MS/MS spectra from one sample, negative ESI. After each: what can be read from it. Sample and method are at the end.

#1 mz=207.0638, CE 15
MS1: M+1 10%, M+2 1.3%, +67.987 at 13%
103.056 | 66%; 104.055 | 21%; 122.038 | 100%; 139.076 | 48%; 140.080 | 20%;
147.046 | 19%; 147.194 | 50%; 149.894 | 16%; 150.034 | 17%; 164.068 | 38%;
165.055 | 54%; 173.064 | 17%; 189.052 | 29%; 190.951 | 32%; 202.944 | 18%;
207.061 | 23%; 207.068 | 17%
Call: The ion is C9H12NaO4-. This ion alone may not settle the call. RT = 3.2 min.
Peaks:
- 103.056 = C8H7- loss of CH5NaO4
- 139.076 = C8H11O2- loss of CHNaO2
- 147.046 = C9H7O2- loss of H5NaO2
- 165.055 = C9H9O3- loss of H3NaO
- 189.052 = C9H10NaO3- loss of H2O

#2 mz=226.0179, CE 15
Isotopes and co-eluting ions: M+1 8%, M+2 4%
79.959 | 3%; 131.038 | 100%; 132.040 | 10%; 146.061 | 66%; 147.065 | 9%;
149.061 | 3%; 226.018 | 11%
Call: Best ion formula, uncertain: C9H8NO4S-. RT = 3.6 min.
Peaks:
- 146.061 = C9H8NO- loss of SO3
- 226.018 = C9H8NO4S- (precursor)

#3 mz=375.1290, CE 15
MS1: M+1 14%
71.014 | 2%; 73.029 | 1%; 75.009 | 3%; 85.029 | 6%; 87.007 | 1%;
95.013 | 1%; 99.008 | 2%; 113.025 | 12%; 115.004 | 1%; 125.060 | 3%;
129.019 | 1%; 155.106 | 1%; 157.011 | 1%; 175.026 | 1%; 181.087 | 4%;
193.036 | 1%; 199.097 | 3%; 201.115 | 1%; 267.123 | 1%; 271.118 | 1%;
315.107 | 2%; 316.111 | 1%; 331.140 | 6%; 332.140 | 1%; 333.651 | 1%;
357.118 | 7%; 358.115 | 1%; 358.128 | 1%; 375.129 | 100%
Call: The ion is C16H23O10-. RT = 2.1 min.
Peaks:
- 71.014 = C3H3O2-
- 73.029 = C3H5O2-
- 75.009 = C2H3O3-
- 85.029 = C4H5O2-
- 95.013 = C5H3O2-
- 99.008 = C4H3O3-
- 113.025 = C5H5O3-
- 115.004 = C4H3O4-
- 125.060 = C7H9O2-
- 129.019 = C5H5O4-
- 175.026 = C6H7O6-
- 181.087 = C10H13O3- loss of C6H10O7
- 193.036 = C6H9O7- loss of C10H14O3
- 199.097 = C10H15O4- loss of C6H8O6
- 201.115 = C10H17O4- loss of C6H6O6
- 267.123 = C14H19O5- loss of C2H4O5
- 271.118 = C13H19O6- loss of C3H4O4
- 315.107 = C14H19O8- loss of C2H4O2
- 331.140 = C15H23O8- loss of CO2
- 357.118 = C16H21O9- loss of H2O
- 375.129 = C16H23O10- (precursor)

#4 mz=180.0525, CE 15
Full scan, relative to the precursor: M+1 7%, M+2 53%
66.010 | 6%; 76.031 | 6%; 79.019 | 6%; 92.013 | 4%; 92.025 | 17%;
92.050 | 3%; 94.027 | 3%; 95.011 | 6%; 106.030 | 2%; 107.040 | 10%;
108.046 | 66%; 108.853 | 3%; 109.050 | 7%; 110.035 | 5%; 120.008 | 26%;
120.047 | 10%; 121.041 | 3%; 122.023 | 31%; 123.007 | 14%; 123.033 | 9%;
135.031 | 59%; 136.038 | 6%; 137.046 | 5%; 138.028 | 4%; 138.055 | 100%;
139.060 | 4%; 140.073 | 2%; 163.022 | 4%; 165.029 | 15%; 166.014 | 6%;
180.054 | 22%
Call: The ion is C6H6N5O2-. Likely class: Imidazopyrimidines. RT = 1.5 min.
Peaks:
- 92.025 = C4H2N3- loss of C2H4N2O2
- 110.035 = C4H4N3O- loss of C2H2N2O
- 135.031 = C5H3N4O- loss of CH3NO
- 137.046 = C5H5N4O- loss of HNCO
- 180.054 = C6H6N5O2- (precursor)

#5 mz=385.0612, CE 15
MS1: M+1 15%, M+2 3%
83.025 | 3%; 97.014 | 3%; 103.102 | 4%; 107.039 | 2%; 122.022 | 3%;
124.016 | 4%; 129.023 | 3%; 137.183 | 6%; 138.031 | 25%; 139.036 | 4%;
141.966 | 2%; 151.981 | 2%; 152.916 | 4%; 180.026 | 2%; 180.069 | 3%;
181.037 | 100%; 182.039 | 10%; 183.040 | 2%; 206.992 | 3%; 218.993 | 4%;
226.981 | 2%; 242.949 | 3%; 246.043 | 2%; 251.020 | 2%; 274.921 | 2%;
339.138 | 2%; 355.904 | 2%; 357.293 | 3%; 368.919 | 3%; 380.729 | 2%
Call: The ion is C12H10N8NaO6-. This ion alone may not settle the call. RT = 1.7 min.
Peaks:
- 138.031 = C5H4N3O2-
- 181.037 = C6H5N4O3-

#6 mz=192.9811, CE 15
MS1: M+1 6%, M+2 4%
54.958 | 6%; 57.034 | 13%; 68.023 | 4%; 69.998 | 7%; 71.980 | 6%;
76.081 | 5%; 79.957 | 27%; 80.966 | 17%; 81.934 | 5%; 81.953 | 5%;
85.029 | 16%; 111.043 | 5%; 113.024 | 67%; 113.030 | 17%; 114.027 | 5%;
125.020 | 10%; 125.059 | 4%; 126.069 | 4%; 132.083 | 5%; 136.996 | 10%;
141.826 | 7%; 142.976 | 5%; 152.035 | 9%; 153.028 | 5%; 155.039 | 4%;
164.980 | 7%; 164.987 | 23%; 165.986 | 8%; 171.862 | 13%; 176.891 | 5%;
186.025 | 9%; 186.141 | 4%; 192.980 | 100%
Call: The ion is C5H5O6S-. RT = 1.3 min.
Peaks:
- 57.034 = C3H5O- loss of C2O5S
- 80.966 = HO3S- loss of C5H4O3
- 85.029 = C4H5O2- loss of CO4S
- 113.024 = C5H5O3- loss of SO3
- 164.987 = C4H5O5S- loss of CO
- 192.980 = C5H5O6S- (precursor)

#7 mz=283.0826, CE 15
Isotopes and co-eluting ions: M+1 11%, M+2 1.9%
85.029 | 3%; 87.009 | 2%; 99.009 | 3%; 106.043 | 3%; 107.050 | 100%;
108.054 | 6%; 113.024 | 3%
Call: Formula C13H16O7, ion [M-H]-. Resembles P-cresol glucuronide (Cc1ccc(OC2OC(C(=O)O)C(O)C(O)C2O)cc1) but not peak for peak; possibly an isomer. Compound class: Organic oxygen compounds > Organooxygen compounds. RT = 2.9 min.
Peaks:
- 85.029 = C4H5O2- loss of C9H10O5
- 87.009 = C3H3O3- loss of C10H12O4
- 99.009 = C4H3O3- loss of C9H12O4
- 107.050 = C7H7O- loss of C6H8O6

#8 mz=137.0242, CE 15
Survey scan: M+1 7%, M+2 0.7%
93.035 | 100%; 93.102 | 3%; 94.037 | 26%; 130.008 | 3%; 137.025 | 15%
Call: C7H5O3-; most likely C7H6O3 as [M-H]-. No structure assigned. RT = 4.6 min.
Peaks:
- 93.035 = C6H5O- loss of CO2
- 137.025 = C7H5O3- (precursor)
Ranked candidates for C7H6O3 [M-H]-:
- 26% 3-hydroxybenzoic acid, O=C(O)c1cccc(O)c1
- 7% Salicylic acid, O=C(O)c1ccccc1O
- 4% 4-Hydroxybenzoic acid, O=C(O)c1ccc(O)cc1
- 63% something else

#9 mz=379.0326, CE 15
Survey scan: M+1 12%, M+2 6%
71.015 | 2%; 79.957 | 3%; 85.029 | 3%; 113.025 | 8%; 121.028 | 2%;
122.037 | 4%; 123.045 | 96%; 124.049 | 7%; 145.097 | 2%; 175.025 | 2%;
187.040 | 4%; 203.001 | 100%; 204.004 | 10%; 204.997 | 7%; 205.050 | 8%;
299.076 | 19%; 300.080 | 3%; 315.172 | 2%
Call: C13H15O11S-; most likely C13H16O11S as [M-H]-. No structure assigned. Likely class: Organooxygen compounds. RT = 2.2 min.
Peaks:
- 113.025 = C5H5O3-
- 123.045 = C7H7O2-
- 187.040 = C11H7O3- loss of C2H8O8S
- 203.001 = C7H7O5S- loss of C6H8O6
- 205.050 = C11H9O4- loss of C2H6O7S
- 299.076 = C13H15O8- loss of SO3

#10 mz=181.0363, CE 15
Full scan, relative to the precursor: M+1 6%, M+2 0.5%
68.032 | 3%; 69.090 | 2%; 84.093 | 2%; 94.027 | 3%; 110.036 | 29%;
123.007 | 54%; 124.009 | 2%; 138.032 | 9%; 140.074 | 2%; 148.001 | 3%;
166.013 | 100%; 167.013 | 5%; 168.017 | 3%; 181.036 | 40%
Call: C6H5N4O3-; most likely C6H6N4O3 as [M-H]-. No structure assigned. Likely class: Imidazopyrimidines. RT = 1.5 min.
Peaks:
- 110.036 = C4H4N3O- loss of C2HNO2
- 138.032 = C5H4N3O2- loss of HNCO
- 181.036 = C6H5N4O3- (precursor)
Ranked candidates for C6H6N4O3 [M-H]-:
- 20% 7-Methyluric acid, Cn1c(=O)[nH]c2[nH]c(=O)[nH]c(=O)c21
- 12% 9-Methyluric acid, Cn1c(=O)[nH]c2c(=O)[nH]c(=O)[nH]c21
- 9% 5-methyl-3,7-dihydropurine-2,6,8-trione, CC12NC(=O)N=C1NC(=O)NC2=O
- 6% 3-hydroxy-9-methylpurine-2,6-dione, Cn1cnc2c(=O)[nH]c(=O)n(O)c21
- 6% 3-methyluric acid, Cn1c(=O)[nH]c(=O)c2[nH]c(=O)[nH]c21
- 47% something else

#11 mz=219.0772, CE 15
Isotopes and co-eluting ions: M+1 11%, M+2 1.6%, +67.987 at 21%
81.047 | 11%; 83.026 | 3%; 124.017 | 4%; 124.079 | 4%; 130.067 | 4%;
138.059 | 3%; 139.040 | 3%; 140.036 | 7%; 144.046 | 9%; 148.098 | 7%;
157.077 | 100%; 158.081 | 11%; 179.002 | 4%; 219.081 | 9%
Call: C11H11N2O3-; most likely C11H12N2O3 as [M-H]-. No structure assigned. RT = 1.7 min.
Peaks:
- 81.047 = C4H5N2- loss of C7H6O3
- 130.067 = C9H8N- loss of C2H3NO3
- 140.036 = C6H6NO3- loss of C5H5N
- 144.046 = C9H6NO- loss of C2H5NO2
- 157.077 = C10H9N2- loss of CH2O3
Ranked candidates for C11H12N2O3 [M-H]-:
- 29% O=C(O)C1CC2(O)c3ccccc3NC2N1
- 20% Oxindolylalanine, NC(CC1C(=O)Nc2ccccc21)C(=O)O
- 6% O=C(O)C1CC2c3ccccc3NOC2N1
- 45% something else

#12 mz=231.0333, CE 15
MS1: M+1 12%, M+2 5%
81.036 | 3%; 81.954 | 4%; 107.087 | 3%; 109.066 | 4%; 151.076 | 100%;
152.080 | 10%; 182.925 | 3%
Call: C9H11O5S-; most likely C9H12O5S as [M-H]-. No structure assigned. Likely class: Organic sulfuric acids and derivatives. RT = 4.2 min.
Peaks:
- 151.076 = C9H11O2- loss of SO3
Ranked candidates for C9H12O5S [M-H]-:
- 22% CCCc1cc(O)cc(OS(=O)(=O)O)c1 (in silico)
- 78% something else

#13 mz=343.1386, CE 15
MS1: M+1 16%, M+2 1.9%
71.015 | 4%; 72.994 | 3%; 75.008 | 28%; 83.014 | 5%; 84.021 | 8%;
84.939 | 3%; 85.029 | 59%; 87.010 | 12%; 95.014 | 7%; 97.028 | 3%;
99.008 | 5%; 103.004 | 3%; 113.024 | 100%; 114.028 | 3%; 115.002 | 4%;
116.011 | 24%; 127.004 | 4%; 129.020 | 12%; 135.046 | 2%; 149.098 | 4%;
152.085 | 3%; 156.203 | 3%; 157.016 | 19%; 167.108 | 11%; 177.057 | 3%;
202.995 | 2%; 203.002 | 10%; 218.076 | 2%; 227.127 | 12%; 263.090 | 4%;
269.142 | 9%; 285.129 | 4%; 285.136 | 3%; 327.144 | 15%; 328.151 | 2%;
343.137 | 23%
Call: C16H23O8-; most likely C16H24O8 as [M-H]-. No structure assigned. RT = 2.7 min.
Peaks:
- 71.015 = C3H3O2-
- 75.008 = C2H3O3-
- 83.014 = C4H3O2-
- 85.029 = C4H5O2-
- 87.010 = C3H3O3-
- 95.014 = C5H3O2-
- 99.008 = C4H3O3-
- 113.024 = C5H5O3-
- 127.004 = C5H3O4-
- 129.020 = C5H5O4-
- 157.016 = C6H5O5- loss of C10H18O3
- 167.108 = C10H15O2- loss of C6H8O6
- 227.127 = C12H19O4- loss of C4H4O4
- 269.142 = C14H21O5- loss of C2H2O3
- 343.137 = C16H23O8- (precursor)

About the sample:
Instrument: Waters SYNAPT G2-S
